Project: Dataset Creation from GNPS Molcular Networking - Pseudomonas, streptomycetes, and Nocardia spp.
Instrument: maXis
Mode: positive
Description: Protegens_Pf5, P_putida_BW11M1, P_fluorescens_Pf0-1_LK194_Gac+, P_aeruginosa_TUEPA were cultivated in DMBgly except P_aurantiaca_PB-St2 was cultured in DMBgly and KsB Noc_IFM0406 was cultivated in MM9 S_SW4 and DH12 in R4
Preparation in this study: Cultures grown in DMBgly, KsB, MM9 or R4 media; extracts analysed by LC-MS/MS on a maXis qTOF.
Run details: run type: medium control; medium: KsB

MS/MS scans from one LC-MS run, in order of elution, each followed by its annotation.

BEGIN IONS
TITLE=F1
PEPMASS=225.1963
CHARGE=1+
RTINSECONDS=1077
61.0396 22
83.0856 43 C6H11+
84.0888 3
86.0601 2
86.0966 2
100.1122 79 C6H14N+
101.1154 5
143.1181 36 C7H15N2O+ loss of C6H10
144.1217 3
225.1966 100 C13H25N2O+ (precursor)
END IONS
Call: C13H24N2O, seen as [M+H]+; assigned to Dicyclohexylurea, O=C(NC1CCCCC1)NC1CCCCC1. Class: Organic carbonic acids and derivatives. (p = 0.98).
Structure candidates for C13H24N2O [M+H]+, most likely first: Dicyclohexylurea, O=C(NC1CCCCC1)NC1CCCCC1 (0.98) | not listed (0.02)

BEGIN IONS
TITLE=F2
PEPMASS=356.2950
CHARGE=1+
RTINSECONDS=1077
81.0700 90 C6H9+
95.0855 57 C7H11+
100.0759 47 C5H10NO+
107.0858 45 C8H11+
135.1173 54 C10H15+
161.1327 65 C12H17+
201.1642 93 C15H21+
215.1801 100 C16H23+
321.2585 66 C24H33+ loss of H2O + NH3
339.2688 66 C24H35O+ loss of NH3
END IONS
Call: Ion formula C24H38NO+; adduct and structure open. Class: Steroids and steroid derivatives. (p = 0.99)

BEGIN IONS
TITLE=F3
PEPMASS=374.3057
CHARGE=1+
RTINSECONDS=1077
100.0759 45 C5H10NO+
161.1328 28 C12H17+
175.1487 28 C13H19+
201.1643 73 C15H21+
215.1801 51 C16H23+
257.1906 27 C18H25O+
321.2583 74 C24H33+ loss of 2 H2O + NH3
339.2691 100 C24H35O+ loss of H2O + NH3
340.2728 29
356.2957 76 C24H38NO+ loss of H2O
END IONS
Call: Level 3: related to the [M+H-H2O]+ ion of glycodeoxycholic acid, CC(CCC(=O)NCC(=O)O)C1CCC2C3CCC4CC(O)CCC4(C)C3CC(O)C12C, with -C2H2O2 (-58.0055 Da). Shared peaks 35, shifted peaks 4. Ion formula C24H40NO2+. The formula is firmer than the structure.

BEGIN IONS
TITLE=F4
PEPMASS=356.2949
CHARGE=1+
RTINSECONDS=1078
81.0701 89 C6H9+
95.0857 53 C7H11+
107.0857 53 C8H11+
135.1172 73 C10H15+
147.1172 55 C11H15+
161.1326 83 C12H17+
201.1645 100 C15H21+
215.1799 99 C16H23+
321.2585 67 C24H33+ loss of H2O + NH3
339.2690 81 C24H35O+ loss of NH3
END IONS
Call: Ion formula C24H38NO+; adduct and structure open. Class: Steroids and steroid derivatives. (p = 0.99)

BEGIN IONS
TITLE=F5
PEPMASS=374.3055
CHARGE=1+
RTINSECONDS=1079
100.0759 48 C5H10NO+
161.1330 28 C12H17+
175.1488 27 C13H19+
189.1643 26 C14H21+
201.1643 65 C15H21+
215.1801 47 C16H23+
321.2583 76 C24H33+ loss of 2 H2O + NH3
339.2691 100 C24H35O+ loss of H2O + NH3
340.2722 28
356.2956 74 C24H38NO+ loss of H2O
END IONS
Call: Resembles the [M+H-H2O]+ spectrum of glycodeoxycholic acid (CC(CCC(=O)NCC(=O)O)C1CCC2C3CCC4CC(O)CCC4(C)C3CC(O)C12C, m/z 432.3108); the precursor differs by -C2H2O2. 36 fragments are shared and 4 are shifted. Ion formula C24H40NO2+. The formula is firmer than the structure.

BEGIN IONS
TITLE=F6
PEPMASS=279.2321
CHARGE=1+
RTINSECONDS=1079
67.0543 77 C5H7+
69.0698 34 C5H9+
79.0543 35 C6H7+
81.0700 100 C6H9+
93.0702 46 C7H9+
95.0856 96 C7H11+
107.0859 36 C8H11+
109.1013 44 C8H13+
233.2020 31
261.1967 73
END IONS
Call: Ion formula C18H31O2+; adduct and structure open. Class: Fatty Acyls. (p = 1.00)

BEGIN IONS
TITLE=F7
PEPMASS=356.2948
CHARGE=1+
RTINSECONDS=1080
81.0700 80 C6H9+
95.0856 55 C7H11+
107.0857 54 C8H11+
135.1171 70 C10H15+
149.1330 48 C11H17+
161.1330 82 C12H17+
201.1643 100 C15H21+
215.1799 91 C16H23+
321.2586 62 C24H33+ loss of H2O + NH3
339.2693 74 C24H35O+ loss of NH3
END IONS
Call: Ion formula C24H38NO+; adduct and structure open. (p = 0.99)

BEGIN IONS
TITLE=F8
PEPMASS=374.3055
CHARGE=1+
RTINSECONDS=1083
100.0758 49 C5H10NO+
135.1170 39 C10H15+
161.1329 41 C12H17+
175.1485 44 C13H19+
201.1642 84 C15H21+
215.1800 71 C16H23+
321.2583 77 C24H33+ loss of 2 H2O + NH3
339.2690 100 C24H35O+ loss of H2O + NH3
356.2957 65 C24H38NO+ loss of H2O
357.2798 89 C24H37O2+ loss of NH3
END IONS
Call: Tentative composition C24H40NO2+. (p = 0.70)

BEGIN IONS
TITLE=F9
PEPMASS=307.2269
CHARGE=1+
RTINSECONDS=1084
77.0054 60
81.0698 43 C6H9+
93.0702 47 C7H9+
95.0854 43 C7H11+
165.1280 54 C11H17O+
183.0702 47
245.1906 42 C17H25O+ loss of C2H6O2
261.2225 43 C18H29O+ loss of CH2O2
263.2048 87
289.2168 100 C19H29O2+ loss of H2O
END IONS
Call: Ion formula C19H31O3+; adduct and structure open. (p = 1.00)

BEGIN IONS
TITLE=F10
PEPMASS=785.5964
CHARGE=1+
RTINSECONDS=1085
339.2690 10 C24H35O+
340.2725 3
355.2640 3
356.2955 30
357.2795 100 C24H37O2+
358.2830 29
359.2862 4
374.3063 10
375.2902 4
375.3084 3
END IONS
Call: Ion formula C48H81O8+; adduct and structure open. Class: Steroids and steroid derivatives. (p = 1.00).
Structure candidates for C24H40O4 [2M+H]+, most likely first: Deoxycholic acid, CC(CCC(=O)O)C1CCC2C3CCC4CC(O)CCC4(C)C3CC(O)C12C (0.30) | ChenoDeoxyCholic acid, CC(CCC(=O)O)C1CCC2C3C(O)CC4CC(O)CCC4(C)C3CCC12C (0.13) | Hyodeoxycholic acid, CC(CCC(=O)O)C1CCC2C3CC(O)C4CC(O)CCC4(C)C3CCC12C (0.05) | CC(CCC(=O)O)C1CCC2C3CCC4CC(O)CCC4(C)C3C(O)CC12C (0.04) | 1beta,3alpha-Dihydroxy-5beta-cholan-24-oic Acid, CC(CCC(=O)O)C1CCC2C3CCC4CC(O)CC(O)C4(C)C3CCC12C (0.03) | not listed (0.45)

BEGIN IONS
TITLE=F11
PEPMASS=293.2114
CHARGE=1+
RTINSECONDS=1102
67.0543 55 C5H7+
81.0700 100 C6H9+
83.0856 58 C6H11+
91.0545 57 C7H7+
93.0701 76 C7H9+
95.0493 64 C6H7O+
95.0860 94 C7H11+
107.0859 67 C8H11+
109.1014 63 C8H13+
249.0490 69
END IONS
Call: Ion formula C18H29O3+; adduct and structure open. Class: Fatty Acyls. (p = 1.00)

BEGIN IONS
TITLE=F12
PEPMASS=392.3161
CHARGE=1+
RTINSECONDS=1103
201.1644 22 C15H21+
211.1485 30 C16H19+
215.1799 40 C16H23+
229.1593 28
321.2584 74 C24H33+ loss of H9NO3
322.2620 21
339.2689 100 C24H35O+ loss of 2 H2O + NH3
340.2726 29
356.2957 95 C24H38NO+ loss of 2 H2O
357.2987 26
END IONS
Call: Ion formula C24H42NO3+; adduct and structure open. (p = 0.93)

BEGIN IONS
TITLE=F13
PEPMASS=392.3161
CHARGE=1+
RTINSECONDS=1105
201.1643 22 C15H21+
211.1488 28 C16H19+
215.1799 40 C16H23+
229.1592 29
321.2583 70 C24H33+ loss of H9NO3
322.2619 20
339.2690 100 C24H35O+ loss of 2 H2O + NH3
340.2724 27
356.2956 95 C24H38NO+ loss of 2 H2O
357.2987 28
END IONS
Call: Ion formula C24H42NO3+; adduct and structure open. (p = 0.93)

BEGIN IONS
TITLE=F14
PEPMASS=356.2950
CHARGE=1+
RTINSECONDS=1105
95.0858 33 C7H11+
100.0758 32 C5H10NO+
201.1645 40 C15H21+
211.1481 44 C16H19+
215.1803 69 C16H23+
229.1590 50 C16H21O+
321.2585 77 C24H33+ loss of H2O + NH3
339.2692 100 C24H35O+ loss of NH3
340.2718 35
356.2956 70 C24H38NO+ (precursor)
END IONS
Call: Ion formula C24H38NO+; adduct and structure open. (p = 0.99)

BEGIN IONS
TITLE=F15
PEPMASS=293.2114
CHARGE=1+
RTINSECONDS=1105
67.0541 41 C5H7+
81.0699 100 C6H9+
93.0701 88 C7H9+
95.0490 75 C6H7O+
95.0855 81 C7H11+
105.0696 45 C8H9+
107.0856 63 C8H11+
109.1013 46 C8H13+
121.0653 43 C8H9O+
121.1016 41 C9H13+
END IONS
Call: Ion formula C18H29O3+; adduct and structure open. Class: Fatty Acyls. (p = 1.00)

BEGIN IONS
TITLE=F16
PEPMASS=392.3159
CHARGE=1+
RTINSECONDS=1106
201.1641 24 C15H21+
211.1486 29 C16H19+
215.1798 44 C16H23+
229.1591 30
321.2582 72 C24H33+ loss of H9NO3
322.2618 19
339.2688 100 C24H35O+ loss of 2 H2O + NH3
340.2723 26
356.2953 92 C24H38NO+ loss of 2 H2O
357.2988 25
END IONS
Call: Ion formula C24H42NO3+; adduct and structure open. Class: Steroids and steroid derivatives. (p = 0.93)

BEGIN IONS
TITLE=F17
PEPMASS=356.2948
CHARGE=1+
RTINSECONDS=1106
100.0758 33 C5H10NO+
107.0858 29 C8H11+
201.1643 42 C15H21+
211.1486 46 C16H19+
215.1801 69 C16H23+
229.1593 42 C16H21O+
321.2583 85 C24H33+ loss of H2O + NH3
339.2689 100 C24H35O+ loss of NH3
340.2720 30
356.2954 65 C24H38NO+ (precursor)
END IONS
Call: Ion formula C24H38NO+; adduct and structure open. Class: Steroids and steroid derivatives. (p = 0.96)

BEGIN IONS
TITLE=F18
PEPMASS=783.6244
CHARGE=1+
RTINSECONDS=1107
321.2584 3
339.2687 10 C24H35O+
340.2722 3
356.2953 100 C24H38NO+
357.2985 31
358.3018 4
374.3059 23 C24H40NO2+
375.3092 7
392.3165 16 C24H42NO3+
393.3200 5
END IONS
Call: Ion formula C48H83N2O6+; adduct and structure open. Class: Steroids and steroid derivatives. (p = 0.94).
Structure candidates for C24H41NO3 [2M+H]+, most likely first: CC(CCC(N)=O)C1CCC2C3C(O)CC4CC(O)CCC4(C)C3CCC12C (0.21) | CC(CCC(N)=O)C1CCC2C3CC(O)C4CC(O)CCC4(C)C3CCC12C (in silico) (0.16) | not listed (0.63)

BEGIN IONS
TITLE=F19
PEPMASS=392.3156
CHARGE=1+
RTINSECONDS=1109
201.1640 26 C15H21+
211.1485 30 C16H19+
215.1797 45 C16H23+
229.1590 33
321.2580 75 C24H33+ loss of H9NO3
322.2615 19
339.2687 100 C24H35O+ loss of 2 H2O + NH3
340.2721 27
356.2952 93 C24H38NO+ loss of 2 H2O
357.2985 26
END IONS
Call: Ion formula C24H42NO3+; adduct and structure open. Class: Steroids and steroid derivatives. (p = 0.93)

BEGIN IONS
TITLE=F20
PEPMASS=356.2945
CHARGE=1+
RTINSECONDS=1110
100.0759 34 C5H10NO+
107.0857 29 C8H11+
201.1645 42 C15H21+
211.1488 50 C16H19+
215.1799 66 C16H23+
229.1592 44 C16H21O+
321.2583 85 C24H33+ loss of H2O + NH3
339.2690 100 C24H35O+ loss of NH3
340.2722 30
356.2955 70 C24H38NO+ (precursor)
END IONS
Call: Ion formula C24H38NO+; adduct and structure open. Class: Steroids and steroid derivatives. (p = 0.96)

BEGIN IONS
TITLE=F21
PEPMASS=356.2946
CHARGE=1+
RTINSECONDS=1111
100.0759 34 C5H10NO+
135.1171 32 C10H15+
201.1643 43 C15H21+
211.1487 45 C16H19+
215.1799 63 C16H23+
229.1595 45 C16H21O+
321.2585 83 C24H33+ loss of H2O + NH3
339.2689 100 C24H35O+ loss of NH3
340.2728 30
356.2957 66 C24H38NO+ (precursor)
END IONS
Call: Ion formula C24H38NO+; adduct and structure open. (p = 0.99)

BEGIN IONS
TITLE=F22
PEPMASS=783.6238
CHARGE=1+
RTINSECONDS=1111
321.2584 3
339.2689 10 C24H35O+
340.2723 3
356.2953 100 C24H38NO+
357.2987 31
358.3021 5
374.3060 23 C24H40NO2+
375.3093 6
392.3166 16 C24H42NO3+
393.3200 4
END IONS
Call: Ion formula C48H83N2O6+; adduct and structure open. Class: Steroids and steroid derivatives. (p = 0.94).
Structure candidates for C24H41NO3 [2M+H]+, most likely first: CC(CCC(N)=O)C1CCC2C3C(O)CC4CC(O)CCC4(C)C3CCC12C (0.21) | CC(CCC(N)=O)C1CCC2C3CC(O)C4CC(O)CCC4(C)C3CCC12C (in silico) (0.16) | not listed (0.63)

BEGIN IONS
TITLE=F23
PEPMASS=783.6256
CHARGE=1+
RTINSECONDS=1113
321.2585 3
339.2690 10 C24H35O+
340.2727 2
356.2954 100 C24H38NO+
357.2988 30
358.3021 4
374.3062 22 C24H40NO2+
375.3096 6
392.3167 16 C24H42NO3+
393.3203 5
END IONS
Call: Ion formula C48H83N2O6+; adduct and structure open. Class: Steroids and steroid derivatives. (p = 0.94).
Structure candidates for C24H41NO3 [2M+H]+, most likely first: CC(CCC(N)=O)C1CCC2C3C(O)CC4CC(O)CCC4(C)C3CCC12C (0.21) | CC(CCC(N)=O)C1CCC2C3CC(O)C4CC(O)CCC4(C)C3CCC12C (in silico) (0.16) | not listed (0.63)

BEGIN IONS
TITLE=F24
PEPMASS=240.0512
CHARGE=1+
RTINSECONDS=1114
73.0648 6 C4H9O+
167.9940 100 C7H6NS2+ loss of C4H8O
168.9967 9
169.9900 8
179.9941 12 C8H6NS2+ loss of C3H8O
222.0411 44 C11H12NS2+ loss of H2O
223.0444 6
224.0369 4
240.0518 3 C11H14NOS2+ (precursor)
END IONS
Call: C11H14NOS2+; most likely C11H13NOS2 as [M+H]+. No structure assigned. Class: Benzothiazoles. (p = 0.98).
Structure candidates for C11H13NOS2 [M+H]+, most likely first: 3-(1,3-benzothiazol-2-ylsulfanyl)butan-2-ol, CC(O)C(C)Sc1nc2ccccc2s1 (0.23) | 1-(1,3-benzothiazol-2-ylsulfanyl)butan-2-ol, CCC(O)CSc1nc2ccccc2s1 (0.16) | 4-(1,3-benzothiazol-2-ylsulfanyl)butan-2-ol, CC(O)CCSc1nc2ccccc2s1 (0.05) | not listed (0.56)

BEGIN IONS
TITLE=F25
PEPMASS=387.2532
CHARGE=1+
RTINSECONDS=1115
183.1173 28 C14H15+
211.1485 36 C16H19+
215.1797 30 C16H23+
311.2011 82 C21H27O2+ loss of C3H8O2
321.2584 55
339.2690 75
351.2327 27 C24H31O2+ loss of 2 H2O
356.2958 71
369.2431 100 C24H33O3+ loss of H2O
370.2462 26
END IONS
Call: Tentative composition C24H35O4+. (p = 0.89)

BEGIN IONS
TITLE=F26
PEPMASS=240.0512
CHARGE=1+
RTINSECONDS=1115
73.0648 6 C4H9O+
136.0221 2
167.9939 100 C7H6NS2+ loss of C4H8O
168.9966 10
169.9898 9
179.9940 11 C8H6NS2+ loss of C3H8O
222.0410 42 C11H12NS2+ loss of H2O
223.0441 6
224.0370 4
240.0513 3 C11H14NOS2+ (precursor)
END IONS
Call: C11H14NOS2+; most likely C11H13NOS2 as [M+H]+. No structure assigned. Class: Benzothiazoles. (p = 0.98).
Structure candidates for C11H13NOS2 [M+H]+, most likely first: 3-(1,3-benzothiazol-2-ylsulfanyl)butan-2-ol, CC(O)C(C)Sc1nc2ccccc2s1 (0.23) | 1-(1,3-benzothiazol-2-ylsulfanyl)butan-2-ol, CCC(O)CSc1nc2ccccc2s1 (0.16) | 4-(1,3-benzothiazol-2-ylsulfanyl)butan-2-ol, CC(O)CCSc1nc2ccccc2s1 (0.05) | not listed (0.56)

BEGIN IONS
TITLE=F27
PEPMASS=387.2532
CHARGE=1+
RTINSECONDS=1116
183.1172 24 C14H15+
210.1402 25 C16H18+•
211.1481 24 C16H19+
311.2011 91 C21H27O2+ loss of C3H8O2
312.2047 23
339.2689 26
351.2325 27 C24H31O2+ loss of 2 H2O
356.2955 28
369.2433 100 C24H33O3+ loss of H2O
370.2468 27
END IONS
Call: Ion formula C24H35O4+; adduct and structure open. (p = 1.00)

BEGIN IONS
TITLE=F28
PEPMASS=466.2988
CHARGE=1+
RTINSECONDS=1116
126.0223 100 C2H8NO3S+
213.1646 25 C16H21+
215.1795 28 C16H23+
227.1794 34 C17H23+
238.0979 32
321.2578 34 C24H33+
323.2739 64 C24H35+
339.2693 41 C24H35O+
341.2848 61 C24H37O+
466.2999 32 C26H44NO4S+ (precursor)
END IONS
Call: Ion formula C26H44NO4S+; adduct and structure open. Class: Steroids and steroid derivatives. (p = 0.99)

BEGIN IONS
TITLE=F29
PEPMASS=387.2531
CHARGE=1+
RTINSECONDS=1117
173.0966 20 C12H13O+
183.1172 26 C14H15+
197.1327 21 C15H17+
210.1407 25 C16H18+•
211.1481 22 C16H19+
311.2013 90 C21H27O2+ loss of C3H8O2
312.2046 22
351.2326 25 C24H31O2+ loss of 2 H2O
369.2432 100 C24H33O3+ loss of H2O
370.2463 31
END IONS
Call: Ion formula C24H35O4+; adduct and structure open. (p = 1.00).
Structure candidates, most likely first: 12alpha-hydroxy-3-oxochola-4,6-dien-24-oate, CC(CCC(=O)O)C1CCC2C3C=CC4=CC(=O)CCC4(C)C3CC(O)C12C as [M+H]+ (0.30) | 7alpha,12alpha-dihydroxy-3-oxochol-4-en-24-oate, CC(CCC(=O)O)C1CCC2C3C(O)CC4=CC(=O)CCC4(C)C3CC(O)C12C as [M+H-H2O]+ (0.05) | not listed (0.65)

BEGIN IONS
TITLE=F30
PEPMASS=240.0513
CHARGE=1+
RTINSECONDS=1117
73.0648 7 C4H9O+
167.9939 100 C7H6NS2+ loss of C4H8O
168.9966 9
169.9896 8
179.9941 11 C8H6NS2+ loss of C3H8O
222.0412 43 C11H12NS2+ loss of H2O
223.0443 6
224.0369 4
240.0517 4 C11H14NOS2+ (precursor)
END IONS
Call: C11H14NOS2+; most likely C11H13NOS2 as [M+H]+. No structure assigned. Class: Benzothiazoles. (p = 0.98).
Structure candidates for C11H13NOS2 [M+H]+, most likely first: 3-(1,3-benzothiazol-2-ylsulfanyl)butan-2-ol, CC(O)C(C)Sc1nc2ccccc2s1 (0.23) | 1-(1,3-benzothiazol-2-ylsulfanyl)butan-2-ol, CCC(O)CSc1nc2ccccc2s1 (0.16) | 4-(1,3-benzothiazol-2-ylsulfanyl)butan-2-ol, CC(O)CCSc1nc2ccccc2s1 (0.05) | not listed (0.56)

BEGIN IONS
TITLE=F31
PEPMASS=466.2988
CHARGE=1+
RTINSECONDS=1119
126.0223 100 C2H8NO3S+
208.0655 22
213.1650 23 C16H21+
215.1804 22 C16H23+
238.0982 24 C16H14O2+•
321.2587 34 C24H33+
323.2739 69 C24H35+
339.2695 42 C24H35O+
341.2844 60 C24H37O+
466.2992 39 C26H44NO4S+ (precursor)
END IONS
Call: Ion formula C26H44NO4S+; adduct and structure open. Class: Steroids and steroid derivatives. (p = 0.99)

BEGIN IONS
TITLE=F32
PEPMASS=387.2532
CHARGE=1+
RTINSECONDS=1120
155.0858 18 C12H11+
183.1172 25 C14H15+
197.1330 20 C15H17+
210.1405 24 C16H18+•
211.1482 20 C16H19+
311.2012 87 C21H27O2+ loss of C3H8O2
312.2045 21
351.2321 25 C24H31O2+ loss of 2 H2O
369.2430 100 C24H33O3+ loss of H2O
370.2466 26
END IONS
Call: Ion formula C24H35O4+; adduct and structure open. Class: Steroids and steroid derivatives. (p = 1.00)

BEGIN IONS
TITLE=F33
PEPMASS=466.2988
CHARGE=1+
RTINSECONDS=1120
126.0221 100 C2H8NO3S+
208.0644 38 C7H14NO4S+
213.1637 32 C16H21+
253.1959 27 C19H25+
271.2064 27 C19H27O+
321.2589 35 C24H33+
323.2740 73 C24H35+
339.2688 46 C24H35O+
341.2845 77 C24H37O+
466.2993 37 C26H44NO4S+ (precursor)
END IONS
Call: Ion formula C26H44NO4S+; adduct and structure open. Class: Steroids and steroid derivatives. (p = 0.99)

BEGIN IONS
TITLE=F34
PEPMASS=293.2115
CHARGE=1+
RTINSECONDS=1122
67.0542 32 C5H7+
79.0543 40 C6H7+
81.0700 47 C6H9+
93.0701 43 C7H9+
95.0857 53 C7H11+
107.0859 50 C8H11+
121.1015 32 C9H13+
151.1120 100 C10H15O+
247.2062 73 C17H27O+ loss of CH2O2
275.2013 53 C18H27O2+ loss of H2O
END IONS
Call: Ion formula C18H29O3+; adduct and structure open. (p = 1.00)

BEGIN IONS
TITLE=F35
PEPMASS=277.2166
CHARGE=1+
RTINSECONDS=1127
67.0542 33 C5H7+
79.0542 39 C6H7+
81.0698 74 C6H9+
93.0701 100 C7H9+
95.0857 66 C7H11+
107.0856 52 C8H11+
109.1016 40 C8H13+
135.1172 31 C10H15+
260.1659 30
261.1967 87
END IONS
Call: Ion formula C18H29O2+; adduct and structure open. (p = 1.00)

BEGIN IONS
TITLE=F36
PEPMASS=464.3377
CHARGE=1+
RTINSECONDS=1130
90.0552 54 C3H8NO2+
201.1640 17 C15H21+
211.1486 21 C16H19+
215.1797 29 C16H23+
229.1588 24 C16H21O+
321.2584 66 C24H33+
339.2691 100 C24H35O+
340.2720 27
428.3169 63 C27H42NO3+ loss of 2 H2O
429.3196 17
END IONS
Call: [M+H]+ of Ala-DCA (C27H45NO5); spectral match. CC(NC(=O)CCC(C)C1CCC2C3CCC4CC(O)CCC4(C)C3CC(O)C12C)C(=O)O The spectrum does not separate it from CC(CCC(=O)N(C)CC(=O)O)C1CCC2C3CCC4CC(O)CCC4(C)C3CC(O)C12C.

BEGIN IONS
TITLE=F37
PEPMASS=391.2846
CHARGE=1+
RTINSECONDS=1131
199.1480 30 C15H19+
213.1643 33 C16H21+
215.1797 33 C16H23+
309.2579 40 C23H33+ loss of CH6O4
319.2424 35 C24H31+ loss of H8O4
327.2690 35 C23H35O+ loss of CH2O2 + H2O
337.2534 93 C24H33O+ loss of 3 H2O
338.2564 30
355.2643 100 C24H35O2+ loss of 2 H2O
356.2677 28
END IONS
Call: Ion formula C24H39O4+; adduct and structure open. Class: Steroids and steroid derivatives. (p = 1.00)

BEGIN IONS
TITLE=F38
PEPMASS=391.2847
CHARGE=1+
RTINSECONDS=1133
199.1487 23 C15H19+
213.1649 34 C16H21+
227.1805 22 C17H23+
243.0923 30
319.2429 36 C24H31+ loss of H8O4
337.2535 100 C24H33O+ loss of 3 H2O
338.2570 32
353.2481 22
355.2642 98 C24H35O2+ loss of 2 H2O
356.2675 27
END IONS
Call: Ion formula C24H39O4+; adduct and structure open. (p = 0.99)
